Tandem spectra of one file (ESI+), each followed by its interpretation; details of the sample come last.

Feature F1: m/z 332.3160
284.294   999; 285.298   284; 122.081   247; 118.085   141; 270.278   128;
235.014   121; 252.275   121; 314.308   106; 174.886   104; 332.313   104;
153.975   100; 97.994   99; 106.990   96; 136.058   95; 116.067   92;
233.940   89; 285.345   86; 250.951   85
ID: Ion formula C19H42NO3+; adduct and structure open. (p = 0.95). RT 6.0 min.
Annotated peaks: 332.313 C19H42NO3+ (precursor); 284.294 C18H38NO+; 270.278 C17H36NO+; 122.081 C4H12NO3+; 118.085 C5H12NO2+

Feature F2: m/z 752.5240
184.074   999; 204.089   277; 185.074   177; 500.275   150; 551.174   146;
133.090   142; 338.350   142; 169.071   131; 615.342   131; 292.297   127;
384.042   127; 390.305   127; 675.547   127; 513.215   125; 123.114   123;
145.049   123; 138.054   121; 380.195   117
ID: Level 3: PC 34:5 | C42H74NO8P | [M+H]+. RT 7.2 min.
Annotated peaks: 500.275 C25H43NO7P+; 184.074 C5H15NO4P+; 145.049 C6H9O4+

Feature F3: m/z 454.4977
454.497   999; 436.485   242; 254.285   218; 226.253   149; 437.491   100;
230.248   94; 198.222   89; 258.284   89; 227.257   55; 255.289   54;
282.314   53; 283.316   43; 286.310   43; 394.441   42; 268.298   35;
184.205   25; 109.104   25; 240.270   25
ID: Likely formula C30H63NO ([M+H]+, ion C30H64NO+). (p = 0.90). RT 9.2 min.
Candidates for C30H63NO [M+H]+, with the chance of each: 27% N-tetradecylhexadecan-1-amine oxide, CCCCCCCCCCCCCCCC[NH+]([O-])CCCCCCCCCCCCCC; 3% CCCCCCCCCCCCCCCCCC[NH+]([O-])CCCCCCCCCCCC (in silico); 70% other
Annotated peaks: 454.497 C30H64NO+ (precursor); 436.485 C30H62N+; 394.441 C27H56N+; 286.310 C18H40NO+; 282.314 C19H40N+; 254.285 C17H36N+; 230.248 C14H32NO+; 226.253 C15H32N+; 198.222 C13H28N+; 184.205 C12H26N+

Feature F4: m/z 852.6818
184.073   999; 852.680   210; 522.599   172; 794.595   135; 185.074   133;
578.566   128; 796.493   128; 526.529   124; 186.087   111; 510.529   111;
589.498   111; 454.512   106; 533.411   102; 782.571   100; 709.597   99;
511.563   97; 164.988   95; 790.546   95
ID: Lipid: PC O-42:4 (C50H94NO7P, [M+H]+). RT 9.4 min.
Annotated peaks: 852.680 C50H95NO7P+ (precursor); 578.566 C41H72N+; 533.411 C33H58O3P+; 522.599 C36H76N+; 184.073 C5H15NO4P+

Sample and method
Source given for the study: Pseudomonas aeruginosa group
Acquired on: maXis
Study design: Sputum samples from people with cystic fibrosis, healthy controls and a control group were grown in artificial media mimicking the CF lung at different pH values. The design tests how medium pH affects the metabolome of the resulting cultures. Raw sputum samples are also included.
Sample: health: cystic fibrosis; material: sputum culture in artificial CF medium; setting: pH 85
Study: WinCF pH Experiments
Keywords: cystic fibrosis
Accession: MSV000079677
